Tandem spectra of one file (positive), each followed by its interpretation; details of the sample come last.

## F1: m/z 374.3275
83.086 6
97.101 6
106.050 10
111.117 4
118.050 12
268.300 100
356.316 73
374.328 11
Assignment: Likely formula C21H43NO4 ([M+H]+, ion C21H44NO4+). Observed at 353 s.
Peak formulas, by exact mass: 83.086 = C6H11+; 97.101 = C7H13+; 106.050 = C3H8NO3+; 111.117 = C8H15+; 118.050 = C4H8NO3+; 268.300 = C18H38N+ (loss of C3H6O4); 356.316 = C21H42NO3+ (loss of H2O); 374.328 = C21H44NO4+ (precursor)

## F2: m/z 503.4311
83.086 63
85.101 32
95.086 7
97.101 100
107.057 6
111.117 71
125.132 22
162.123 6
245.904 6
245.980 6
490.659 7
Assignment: Composition C29H59O6+; not identified further. Another ion of the same compound would help confirm this. Observed at 553 s.
Peak formulas, by exact mass: 83.086 = C6H11+; 85.101 = C6H13+; 95.086 = C7H11+; 97.101 = C7H13+; 111.117 = C8H15+; 125.132 = C9H17+

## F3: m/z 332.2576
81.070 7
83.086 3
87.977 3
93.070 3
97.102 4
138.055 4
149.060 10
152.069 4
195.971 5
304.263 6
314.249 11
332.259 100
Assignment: Tentative composition C21H34NO2+. Observed at 250 s.
Peak formulas, by exact mass: 81.070 = C6H9+; 83.086 = C6H11+; 93.070 = C7H9+; 97.102 = C7H13+; 138.055 = C7H8NO2+ (loss of C14H26); 149.060 = C9H9O2+ (loss of C12H25N); 304.263 = C20H34NO+ (loss of CO); 314.249 = C21H32NO+ (loss of H2O); 332.259 = C21H34NO2+ (precursor)

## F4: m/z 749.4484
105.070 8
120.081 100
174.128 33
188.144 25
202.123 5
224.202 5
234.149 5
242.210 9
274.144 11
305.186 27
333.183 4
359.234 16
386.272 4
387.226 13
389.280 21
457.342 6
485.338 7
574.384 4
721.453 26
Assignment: Likely formula C42H60N4O8 ([M+H]+, ion C42H61N4O8+). Observed at 427 s.
Peak formulas, by exact mass: 105.070 = C8H9+; 120.081 = C8H10N+; 174.128 = C12H16N+; 188.144 = C13H18N+; 202.123 = C13H16NO+; 224.202 = C14H26NO+; 234.149 = C14H20NO2+; 274.144 = C16H20NO3+; 305.186 = C17H25N2O3+; 359.234 = C21H31N2O3+; 387.226 = C19H33NO7+•; 389.280 = C23H37N2O3+; 457.342 = C28H45N2O3+; 485.338 = C29H45N2O4+; 574.384 = C32H52N3O6+ (loss of C10H9NO2); 721.453 = C41H61N4O7+ (loss of CO)

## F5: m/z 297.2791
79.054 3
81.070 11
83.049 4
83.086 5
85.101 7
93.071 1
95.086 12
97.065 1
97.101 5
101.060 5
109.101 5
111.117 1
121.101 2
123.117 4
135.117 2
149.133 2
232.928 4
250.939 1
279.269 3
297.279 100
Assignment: Composition C19H37O2+; not identified further. Observed at 362 s.
Peak formulas, by exact mass: 79.054 = C6H7+; 81.070 = C6H9+; 83.049 = C5H7O+; 83.086 = C6H11+; 85.101 = C6H13+; 93.071 = C7H9+; 95.086 = C7H11+; 97.065 = C6H9O+; 97.101 = C7H13+; 101.060 = C5H9O2+ (loss of C14H28); 109.101 = C8H13+ (loss of C11H24O2); 111.117 = C8H15+ (loss of C11H22O2); 121.101 = C9H13+ (loss of C10H24O2); 123.117 = C9H15+ (loss of C10H22O2); 135.117 = C10H15+ (loss of C9H22O2); 149.133 = C11H17+ (loss of C8H20O2); 279.269 = C19H35O+ (loss of H2O); 297.279 = C19H37O2+ (precursor)

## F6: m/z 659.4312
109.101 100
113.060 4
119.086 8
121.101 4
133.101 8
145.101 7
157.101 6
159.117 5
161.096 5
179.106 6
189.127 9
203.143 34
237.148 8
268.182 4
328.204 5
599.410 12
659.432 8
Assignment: Likely formula C42H58O6 ([M+H]+, ion C42H59O6+). Observed at 546 s.
Ranked candidates for C42H58O6 [M+H]+: Fucoxanthin, CC(=O)OC1CC(C)(C)C(=C=CC(C)=CC=CC(C)=CC=CC=C(C)C=CC=C(C)C(=O)CC23OC2(C)CC(O)CC3(C)C)C(C)(O)C1: 0.08; CC(=O)OC1CC(O)C(=C=C(C)C(C)=CC=CC(C)=CC=CC=C(C)C=CC=C(C)C(=O)CC23OC2(C)CC(O)CC3(C)C)C(C)(C)C1: 0.04; something else: 0.88
Peak formulas, by exact mass: 109.101 = C8H13+; 113.060 = C6H9O2+; 119.086 = C9H11+; 121.101 = C9H13+; 133.101 = C10H13+; 145.101 = C11H13+; 157.101 = C12H13+; 159.117 = C12H15+; 161.096 = C11H13O+; 179.106 = C11H15O2+; 189.127 = C13H17O+; 203.143 = C14H19O+; 237.148 = C14H21O3+; 599.410 = C40H55O4+ (loss of C2H4O2); 659.432 = C42H59O6+ (precursor)

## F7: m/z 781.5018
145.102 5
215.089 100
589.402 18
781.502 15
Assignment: Likely formula C48H70O7 ([M+Na]+, ion C48H70NaO7+). Observed at 488 s.
Ranked candidates for C48H70O7 [M+Na]+: Myxol 2'-(2,4-di-O-methyl-fucoside), COC1C(C)OC(OC(C=CC(C)=CC=CC(C)=CC=CC(C)=CC=CC=C(C)C=CC=C(C)C=CC2=C(C)CC(O)CC2(C)C)C(C)(C)O)C(OC)C1O: 0.43; something else: 0.57
Peak formulas, by exact mass: 145.102 = C11H13+; 215.089 = C8H16NaO5+; 589.402 = C40H54NaO2+ (loss of C8H16O5); 781.502 = C48H70NaO7+ (precursor)

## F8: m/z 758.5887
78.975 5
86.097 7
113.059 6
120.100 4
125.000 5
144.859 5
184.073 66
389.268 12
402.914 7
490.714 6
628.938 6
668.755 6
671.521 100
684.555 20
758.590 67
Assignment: Unassigned. Observed at 522 s.

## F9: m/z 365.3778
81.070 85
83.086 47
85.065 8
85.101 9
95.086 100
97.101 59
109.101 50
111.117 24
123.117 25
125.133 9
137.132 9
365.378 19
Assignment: Tentative composition C25H49O+. Observed at 515 s.
Peak formulas, by exact mass: 81.070 = C6H9+; 83.086 = C6H11+; 85.065 = C5H9O+; 85.101 = C6H13+; 95.086 = C7H11+; 97.101 = C7H13+; 109.101 = C8H13+; 111.117 = C8H15+; 123.117 = C9H15+; 125.133 = C9H17+; 137.132 = C10H17+; 365.378 = C25H49O+ (precursor)

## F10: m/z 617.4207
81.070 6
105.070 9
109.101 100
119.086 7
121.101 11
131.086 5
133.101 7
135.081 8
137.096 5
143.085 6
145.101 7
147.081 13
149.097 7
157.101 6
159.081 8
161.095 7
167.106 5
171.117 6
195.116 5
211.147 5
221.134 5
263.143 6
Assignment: Composition C40H57O5+; not identified further. Observed at 333 s.
Peak formulas, by exact mass: 81.070 = C6H9+; 105.070 = C8H9+; 109.101 = C8H13+; 119.086 = C9H11+; 121.101 = C9H13+; 131.086 = C10H11+; 133.101 = C10H13+; 135.081 = C9H11O+; 137.096 = C9H13O+; 143.085 = C11H11+; 145.101 = C11H13+; 147.081 = C10H11O+; 149.097 = C10H13O+; 157.101 = C12H13+; 159.081 = C11H11O+; 161.095 = C11H13O+; 167.106 = C10H15O2+; 171.117 = C13H15+; 195.116 = C15H15+; 263.143 = C19H19O+

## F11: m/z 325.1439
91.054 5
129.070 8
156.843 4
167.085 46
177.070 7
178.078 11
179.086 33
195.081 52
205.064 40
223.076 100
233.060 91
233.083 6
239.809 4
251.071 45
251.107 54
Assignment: Composition C20H21O4+; not identified further. Observed at 303 s.
Peak formulas, by exact mass: 91.054 = C7H7+; 129.070 = C10H9+ (loss of C10H12O4); 167.085 = C13H11+ (loss of C7H10O4); 177.070 = C14H9+ (loss of C6H12O4); 178.078 = C14H10+•; 179.086 = C14H11+ (loss of C6H10O4); 195.081 = C14H11O+ (loss of C6H10O3); 205.064 = C15H9O+ (loss of C5H12O3); 223.076 = C15H11O2+ (loss of C5H10O2); 251.071 = C16H11O3+ (loss of C4H10O); 251.107 = C17H15O2+ (loss of C3H6O2)

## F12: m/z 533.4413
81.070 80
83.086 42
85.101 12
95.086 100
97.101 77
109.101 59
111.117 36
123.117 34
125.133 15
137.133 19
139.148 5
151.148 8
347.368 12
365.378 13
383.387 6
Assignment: Likely formula C30H60O7 ([M+H]+, ion C30H61O7+). Observed at 517 s.
Peak formulas, by exact mass: 81.070 = C6H9+; 83.086 = C6H11+; 85.101 = C6H13+; 95.086 = C7H11+; 97.101 = C7H13+; 109.101 = C8H13+; 111.117 = C8H15+; 123.117 = C9H15+; 125.133 = C9H17+; 137.133 = C10H17+; 139.148 = C10H19+; 151.148 = C11H19+; 365.378 = C25H49O+ (loss of C5H12O6); 383.387 = C25H51O2+ (loss of C5H10O5)

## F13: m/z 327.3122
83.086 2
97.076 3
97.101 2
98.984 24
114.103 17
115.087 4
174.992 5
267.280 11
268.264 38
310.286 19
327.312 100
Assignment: Likely formula C18H38N4O ([M+H]+, ion C18H39N4O+). Observed at 256 s.
Ranked candidates for C18H38N4O [M+H]+: N-[4-(diaminomethylideneamino)butyl]tridecanamide, CCCCCCCCCCCCC(=O)NCCCCNC(=N)N (in silico): 0.11; something else: 0.89
Peak formulas, by exact mass: 83.086 = C6H11+; 97.076 = C5H9N2+; 97.101 = C7H13+; 114.103 = C5H12N3+; 115.087 = C5H11N2O+; 267.280 = C17H35N2+ (loss of CH4N2O); 268.264 = C17H34NO+ (loss of CH5N3); 310.286 = C18H36N3O+ (loss of NH3); 327.312 = C18H39N4O+ (precursor)

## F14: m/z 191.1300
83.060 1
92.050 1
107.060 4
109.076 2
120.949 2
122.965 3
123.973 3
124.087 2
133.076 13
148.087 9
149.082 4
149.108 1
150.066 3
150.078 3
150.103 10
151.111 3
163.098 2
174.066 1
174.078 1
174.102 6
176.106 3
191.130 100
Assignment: Composition C10H15N4+; not identified further. Observed at 823 s.
Peak formulas, by exact mass: 83.060 = C4H7N2+ (loss of C6H8N2); 92.050 = C6H6N+ (loss of C4H9N3); 107.060 = C6H7N2+ (loss of C4H8N2); 109.076 = C6H9N2+ (loss of C4H6N2); 124.087 = C6H10N3+ (loss of C4H5N); 133.076 = C8H9N2+ (loss of C2H6N2); 148.087 = C8H10N3+ (loss of C2H5N); 149.082 = C7H9N4+ (loss of C3H6); 149.108 = C9H13N2+ (loss of CH2N2); 150.103 = C8H12N3+ (loss of C2H3N); 151.111 = C8H13N3+•; 163.098 = C8H11N4+ (loss of C2H4); 174.102 = C10H12N3+ (loss of NH3); 176.106 = C9H12N4+•; 191.130 = C10H15N4+ (precursor)

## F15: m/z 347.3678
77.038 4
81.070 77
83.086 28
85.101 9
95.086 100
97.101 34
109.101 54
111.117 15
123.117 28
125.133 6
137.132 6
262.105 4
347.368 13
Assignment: Tentative composition C25H47+. Observed at 514 s.
Peak formulas, by exact mass: 81.070 = C6H9+; 83.086 = C6H11+; 85.101 = C6H13+; 95.086 = C7H11+; 97.101 = C7H13+; 109.101 = C8H13+; 111.117 = C8H15+; 123.117 = C9H15+; 125.133 = C9H17+; 137.132 = C10H17+; 347.368 = C25H47+ (precursor)

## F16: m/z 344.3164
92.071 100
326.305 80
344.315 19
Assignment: Likely formula C20H41NO3 ([M+H]+, ion C20H42NO3+). Observed at 348 s.
Peak formulas, by exact mass: 92.071 = C3H10NO2+; 326.305 = C20H40NO2+ (loss of H2O); 344.315 = C20H42NO3+ (precursor)

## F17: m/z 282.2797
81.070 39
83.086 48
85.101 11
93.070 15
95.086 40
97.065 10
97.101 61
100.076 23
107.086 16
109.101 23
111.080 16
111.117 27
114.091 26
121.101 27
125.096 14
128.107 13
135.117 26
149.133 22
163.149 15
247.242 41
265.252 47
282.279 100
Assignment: Lipid FA 18:1 amide (C18H35NO, [M+H]+), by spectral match. Observed at 408 s.
Peak formulas, by exact mass: 81.070 = C6H9+; 83.086 = C6H11+ (loss of C12H25NO); 85.101 = C6H13+ (loss of C12H23NO); 93.070 = C7H9+ (loss of C11H27NO); 95.086 = C7H11+ (loss of C11H25NO); 97.065 = C6H9O+ (loss of C12H27N); 97.101 = C7H13+ (loss of C11H23NO); 100.076 = C5H10NO+ (loss of C13H26); 107.086 = C8H11+ (loss of C10H25NO); 109.101 = C8H13+ (loss of C10H23NO); 111.080 = C7H11O+ (loss of C11H25N); 111.117 = C8H15+ (loss of C10H21NO); 114.091 = C6H12NO+ (loss of C12H24); 121.101 = C9H13+ (loss of C9H23NO); 125.096 = C8H13O+ (loss of C10H23N); 128.107 = C7H14NO+ (loss of C11H22); 135.117 = C10H15+ (loss of C8H21NO); 149.133 = C11H17+ (loss of C7H19NO); 247.242 = C18H31+ (loss of H2O + NH3); 265.252 = C18H33O+ (loss of NH3); 282.279 = C18H36NO+ (precursor)

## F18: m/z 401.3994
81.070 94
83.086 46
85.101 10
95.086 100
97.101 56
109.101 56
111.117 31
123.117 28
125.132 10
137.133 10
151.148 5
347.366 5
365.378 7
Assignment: Likely formula C25H52O3 ([M+H]+, ion C25H53O3+). Class: Fatty Acyls. Observed at 514 s.
Peak formulas, by exact mass: 81.070 = C6H9+; 83.086 = C6H11+; 85.101 = C6H13+; 95.086 = C7H11+; 97.101 = C7H13+; 109.101 = C8H13+; 111.117 = C8H15+; 123.117 = C9H15+; 125.132 = C9H17+; 137.133 = C10H17+; 151.148 = C11H19+; 347.366 = C25H47+ (loss of 3 H2O); 365.378 = C25H49O+ (loss of 2 H2O)

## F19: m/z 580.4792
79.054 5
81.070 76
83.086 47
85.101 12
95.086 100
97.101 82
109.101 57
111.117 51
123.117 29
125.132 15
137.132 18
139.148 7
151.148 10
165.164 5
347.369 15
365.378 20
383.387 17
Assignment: Likely formula C31H62O8 ([M+NH4]+, ion C31H66NO8+). Observed at 475 s.
Ranked candidates for C31H62O8 [M+NH4]+: CC(O)CCCCCCCCCCCCCCCCCCCCC(O)CCOC1OC(CO)C(O)C(O)C1O (in silico): 0.12; something else: 0.88
Peak formulas, by exact mass: 79.054 = C6H7+; 81.070 = C6H9+; 83.086 = C6H11+; 85.101 = C6H13+; 95.086 = C7H11+; 97.101 = C7H13+; 109.101 = C8H13+; 111.117 = C8H15+; 123.117 = C9H15+; 125.132 = C9H17+; 137.132 = C10H17+; 139.148 = C10H19+; 151.148 = C11H19+; 165.164 = C12H21+; 383.387 = C25H51O2+ (loss of C6H15NO6)

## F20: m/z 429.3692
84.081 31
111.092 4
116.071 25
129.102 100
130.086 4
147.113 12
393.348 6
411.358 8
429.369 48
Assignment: Level 3: related to the [M+H]+ ion of 3-hydroxylauroyl lysine, CCCCCCCCCC(O)CC(=O)NC(CCCCN)C(=O)O, with +C6H12 (+84.0939 Da). Ion C24H49N2O4+, neutral C24H48N2O4. Probably C6H12 more (longer chain); the site is not known. The scaffold is a hypothesis. Observed at 285 s.
Peak formulas, by exact mass: 84.081 = C5H10N+; 111.092 = C6H11N2+; 129.102 = C6H13N2O+; 130.086 = C6H12NO2+; 147.113 = C6H15N2O2+; 393.348 = C24H45N2O2+ (loss of 2 H2O); 411.358 = C24H47N2O3+ (loss of H2O); 429.369 = C24H49N2O4+ (precursor)

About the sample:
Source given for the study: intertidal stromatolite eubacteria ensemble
Acquired on: Q Exactive
Preparation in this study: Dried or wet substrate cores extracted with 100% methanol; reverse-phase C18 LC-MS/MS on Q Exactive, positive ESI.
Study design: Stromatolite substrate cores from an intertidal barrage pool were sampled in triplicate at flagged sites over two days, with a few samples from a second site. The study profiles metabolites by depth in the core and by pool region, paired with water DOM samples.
Extract: methanol (100%)
Material: stromatolite substrate core
Time: day 2
Setting: Middle of pool
Core depth: top
Method: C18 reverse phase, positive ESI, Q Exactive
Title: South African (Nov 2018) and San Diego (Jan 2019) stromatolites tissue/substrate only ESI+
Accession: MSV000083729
